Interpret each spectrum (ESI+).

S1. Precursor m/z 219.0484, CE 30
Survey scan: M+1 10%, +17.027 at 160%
219.0483:100 = C12H11O2S+ precursor, 141.0010:95 = C6H5O2S+ (piece *S(=O)(=O)c1ccccc1), 105.0449:19, 95.0495:75 = C6H7O+, 90.9770:21, 82.9452:69, 77.0389:7 = C6H5+ phenyl
-> [M+H]+ of C12H10O2S: Diphenylsulfone, O=S(=O)(c1ccccc1)c1ccccc1. Class: Benzene and substituted derivatives. Confidence 0.91. RT = 10.8 min.
Ranked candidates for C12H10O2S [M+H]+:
Diphenylsulfone, O=S(=O)(c1ccccc1)c1ccccc1, p=91%
other, p=9%

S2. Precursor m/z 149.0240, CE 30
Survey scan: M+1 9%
149.0239:100 = C8H5O3+ precursor, 121.0398:5, 121.0288:24 = C7H5O2+, 111.0442:2, 93.0340:3 = C6H5O+
-> The ion is C8H5O3+. Possibly formed in the source. Confidence 1.00. RT = 10.8 min

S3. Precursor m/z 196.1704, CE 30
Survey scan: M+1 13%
196.1703:100 = C12H22NO+ precursor, 178.1596:1 = C12H20N+, 95.0859:1 = C7H11+, 84.0446:1 = C4H6NO+, 81.0702:1 = C6H9+
-> The ion is C12H22NO+. Confidence 0.99. RT = 10.8 min

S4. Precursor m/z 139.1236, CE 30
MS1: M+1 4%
139.1235:100 = C8H15N2+ precursor, 110.0844:9, 109.0767:2 = C6H9N2+, 98.0971:2 = C6H12N+, 96.0688:2, 83.0607:4 = C4H7N2+
-> The ion is C8H15N2+. Confidence 1.00. RT = 10.8 min.
Ranked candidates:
C4mim, CCCCn1cc[n+](C)c1 as [M]+, p=20%
5-butan-2-yl-2-methyl-1H-imidazole, CCC(C)c1cnc(C)[nH]1 as [M+H]+, p=9%
5-butan-2-yl-1-methylimidazole, CCC(C)c1cncn1C as [M+H]+, p=5%
other, p=66%

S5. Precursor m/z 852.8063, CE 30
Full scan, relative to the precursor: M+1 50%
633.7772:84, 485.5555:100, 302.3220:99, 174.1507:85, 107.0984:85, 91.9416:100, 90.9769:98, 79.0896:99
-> No confident match or formula. RT = 10.8 min

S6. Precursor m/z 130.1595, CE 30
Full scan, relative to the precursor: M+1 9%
130.1595:100 = C8H20N+ precursor, 88.1124:81 = C5H14N+, 86.0967:2, 74.0965:4 = C4H12N+
-> The ion is C8H20N+. Class: Organonitrogen compounds. Confidence 1.00. RT = 10.9 min

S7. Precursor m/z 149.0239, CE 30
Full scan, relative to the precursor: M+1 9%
149.0239:100 = C8H5O3+ precursor, 121.0399:5, 121.0288:26 = C7H5O2+, 111.0444:3, 93.0339:3 = C6H5O+
-> The ion is C8H5O3+. Possibly formed in the source. Confidence 1.00. RT = 10.8 min

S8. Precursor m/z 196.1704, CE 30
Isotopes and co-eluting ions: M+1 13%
196.1703:100 = C12H22NO+ precursor, 95.0856:1 = C7H11+, 84.0448:1 = C4H6NO+, 81.0701:1 = C6H9+
-> The ion is C12H22NO+. Confidence 1.00. RT = 10.8 min

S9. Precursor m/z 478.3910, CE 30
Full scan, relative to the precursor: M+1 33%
88.1124:100 = C5H14N+
-> The ion is C29H52NO4+. Class: Steroids and steroid derivatives. Confidence 0.92. RT = 10.7 min

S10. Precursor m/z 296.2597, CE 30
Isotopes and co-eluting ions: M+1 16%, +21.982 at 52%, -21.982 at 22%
296.2590:43 = C18H34NO2+ precursor, 279.2329:100 = C18H31O2+, 261.2214:33 = C18H29O+, 233.2284:11, 153.1282:21 = C10H17O+, 141.1284:22 = C9H17O+, 135.1175:20 = C10H15+, 127.1119:37 = C8H15O+, 121.1018:22 = C9H13+, 109.1017:30 = C8H13+, 107.0860:11 = C8H11+, 95.0860:35 = C7H11+, 93.0700:16 = C7H9+, 81.0702:34 = C6H9+
-> The ion is C18H34NO2+. Confidence 0.98. RT = 10.8 min

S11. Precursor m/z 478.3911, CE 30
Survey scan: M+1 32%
88.1124:100 = C5H14N+
-> The ion is C29H52NO4+. Class: Steroids and steroid derivatives. Confidence 0.92. RT = 10.8 min

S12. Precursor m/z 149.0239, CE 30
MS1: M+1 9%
149.0239:100 = C8H5O3+ precursor, 121.0398:4, 121.0290:26 = C7H5O2+, 111.0445:2, 105.0342:1, 93.0337:3 = C6H5O+
-> The ion is C8H5O3+. Possibly formed in the source. Confidence 1.00. RT = 10.9 min

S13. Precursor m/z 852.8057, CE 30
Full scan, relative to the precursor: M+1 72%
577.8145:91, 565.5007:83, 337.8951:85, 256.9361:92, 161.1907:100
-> No annotation. RT = 10.9 min

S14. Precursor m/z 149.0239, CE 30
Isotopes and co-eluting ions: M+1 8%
149.0240:100 = C8H5O3+ precursor, 121.0398:5, 121.0291:26 = C7H5O2+, 111.0448:3, 105.0335:1 = C7H5O+, 93.0339:4 = C6H5O+
-> The ion is C8H5O3+. Possibly formed in the source. Confidence 1.00. RT = 10.9 min

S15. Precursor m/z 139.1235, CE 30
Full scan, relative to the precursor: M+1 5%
139.1235:100 = C8H15N2+ precursor, 111.0923:1 = C6H11N2+, 110.0842:8, 98.0967:2 = C6H12N+, 97.0762:1 = C5H9N2+, 96.0686:2, 83.0605:5 = C4H7N2+, 83.0020:1
-> The ion is C8H15N2+. Confidence 0.99. RT = 10.9 min

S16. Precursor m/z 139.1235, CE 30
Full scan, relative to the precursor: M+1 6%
139.1235:100 = C8H15N2+ precursor, 110.0845:10, 109.0765:2 = C6H9N2+, 98.0967:1 = C6H12N+, 96.0685:2, 83.0606:5 = C4H7N2+
-> The ion is C8H15N2+. Confidence 1.00. RT = 10.8 min.
Ranked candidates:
C4mim, CCCCn1cc[n+](C)c1 as [M]+, p=20%
5-butan-2-yl-2-methyl-1H-imidazole, CCC(C)c1cnc(C)[nH]1 as [M+H]+, p=9%
5-butan-2-yl-1-methylimidazole, CCC(C)c1cncn1C as [M+H]+, p=5%
other, p=66%

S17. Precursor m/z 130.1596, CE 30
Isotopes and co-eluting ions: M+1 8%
130.1596:100 = C8H20N+ precursor, 88.1124:78 = C5H14N+, 74.0966:4 = C4H12N+
-> The ion is C8H20N+. Class: Organonitrogen compounds. Confidence 1.00. RT = 10.8 min

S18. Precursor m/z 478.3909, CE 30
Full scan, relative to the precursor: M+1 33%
88.1124:100 = C5H14N+
-> The ion is C29H52NO4+. Class: Steroids and steroid derivatives. Confidence 0.91. RT = 10.9 min

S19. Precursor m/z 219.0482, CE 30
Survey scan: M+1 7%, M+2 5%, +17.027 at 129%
219.0484:100 = C12H11O2S+ precursor, 141.0010:99 = C6H5O2S+ (piece *S(=O)(=O)c1ccccc1), 105.0451:18, 95.0495:72 = C6H7O+, 90.9769:21, 82.9452:67, 77.0388:8 = C6H5+ phenyl
-> [M+H]+ of C12H10O2S: Diphenylsulfone, O=S(=O)(c1ccccc1)c1ccccc1. Class: Benzene and substituted derivatives. Confidence 0.91. RT = 10.9 min.
Ranked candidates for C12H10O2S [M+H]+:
Diphenylsulfone, O=S(=O)(c1ccccc1)c1ccccc1, p=91%
other, p=9%

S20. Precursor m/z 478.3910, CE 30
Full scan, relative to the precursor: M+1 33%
88.1124:100 = C5H14N+
-> The ion is C29H52NO4+. Class: Steroids and steroid derivatives. Confidence 0.93. RT = 10.8 min

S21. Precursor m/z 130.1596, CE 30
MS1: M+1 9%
130.1596:100 = C8H20N+ precursor, 88.1124:80 = C5H14N+, 86.0966:3 = C5H12N+, 74.0968:4 = C4H12N+
-> The ion is C8H20N+. Class: Organonitrogen compounds. Confidence 1.00. RT = 10.9 min

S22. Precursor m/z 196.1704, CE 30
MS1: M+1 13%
196.1703:100 = C12H22NO+ precursor, 95.0859:1 = C7H11+, 84.0446:1 = C4H6NO+, 81.0701:1 = C6H9+
-> The ion is C12H22NO+. Confidence 1.00. RT = 10.7 min

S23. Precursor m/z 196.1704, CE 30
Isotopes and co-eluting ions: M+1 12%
196.1703:100 = C12H22NO+ precursor, 95.0857:1 = C7H11+, 84.0448:1 = C4H6NO+, 81.0700:1 = C6H9+
-> The ion is C12H22NO+. Confidence 1.00. RT = 10.8 min

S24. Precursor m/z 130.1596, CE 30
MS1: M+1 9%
130.1596:100 = C8H20N+ precursor, 88.1124:81 = C5H14N+, 86.0967:3, 74.0966:3 = C4H12N+
-> The ion is C8H20N+. Class: Organonitrogen compounds. Confidence 1.00. RT = 10.8 min

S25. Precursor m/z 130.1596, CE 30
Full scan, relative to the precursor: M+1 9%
130.1596:100 = C8H20N+ precursor, 88.1124:80 = C5H14N+, 74.0967:5 = C4H12N+
-> The ion is C8H20N+. Class: Organonitrogen compounds. Confidence 1.00. RT = 10.8 min

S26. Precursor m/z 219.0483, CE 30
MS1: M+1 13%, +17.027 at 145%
219.0482:100 = C12H11O2S+ precursor, 141.0010:91 = C6H5O2S+ (piece *S(=O)(=O)c1ccccc1), 105.0451:19, 95.0495:67 = C6H7O+, 90.9771:19, 82.9452:62, 77.0389:7 = C6H5+ phenyl
-> [M+H]+ of C12H10O2S: Diphenylsulfone, O=S(=O)(c1ccccc1)c1ccccc1. Class: Benzene and substituted derivatives. Confidence 0.91. RT = 10.8 min.
Ranked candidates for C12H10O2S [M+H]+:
Diphenylsulfone, O=S(=O)(c1ccccc1)c1ccccc1, p=91%
other, p=9%

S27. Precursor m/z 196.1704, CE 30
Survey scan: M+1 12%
196.1703:100 = C12H22NO+ precursor, 95.0858:1 = C7H11+, 84.0448:1 = C4H6NO+, 81.0702:1 = C6H9+
-> The ion is C12H22NO+. Confidence 1.00. RT = 10.9 min

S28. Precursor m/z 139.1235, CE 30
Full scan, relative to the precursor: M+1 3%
139.1235:100 = C8H15N2+ precursor, 124.0997:1, 110.0844:9, 109.0763:1 = C6H9N2+, 96.0685:4, 88.0499:1, 83.0606:6 = C4H7N2+
-> The ion is C8H15N2+. Confidence 1.00. RT = 10.8 min.
Ranked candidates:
C4mim, CCCCn1cc[n+](C)c1 as [M]+, p=20%
5-butan-2-yl-2-methyl-1H-imidazole, CCC(C)c1cnc(C)[nH]1 as [M+H]+, p=9%
5-butan-2-yl-1-methylimidazole, CCC(C)c1cncn1C as [M+H]+, p=5%
other, p=66%

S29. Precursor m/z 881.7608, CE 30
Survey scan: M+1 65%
881.7605:100 = C55H102NaO6+ precursor, 625.5187:3 = C39H70NaO4+, 603.5364:3 = C39H71O4+, 599.5031:8 = C37H68NaO4+, 577.5204:7, 135.1169:1 = C10H15+, 121.1015:2 = C9H13+, 97.9690:4, 97.1016:2 = C7H13+, 95.0861:3 = C7H11+, 85.1015:2 = C6H13+, 83.0858:2 = C6H11+, 81.0703:3 = C6H9+, 71.0858:2 = C5H11+
-> C55H102NaO6+; most likely C55H102O6 as [M+Na]+. No structure assigned. Class: Glycerolipids. Confidence 0.92. RT = 10.9 min

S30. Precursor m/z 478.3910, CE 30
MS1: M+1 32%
88.1124:100 = C5H14N+
-> The ion is C29H52NO4+. Class: Steroids and steroid derivatives. Confidence 0.91. RT = 10.9 min

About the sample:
Acquired on: Thermo Q Exactive Plus Orbitrap
Study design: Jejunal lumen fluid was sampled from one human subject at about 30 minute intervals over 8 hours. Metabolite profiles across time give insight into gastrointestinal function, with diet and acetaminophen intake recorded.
Run type: pooled QC
Method: CSH, positive mode
This injection: material: Jejunum
Study: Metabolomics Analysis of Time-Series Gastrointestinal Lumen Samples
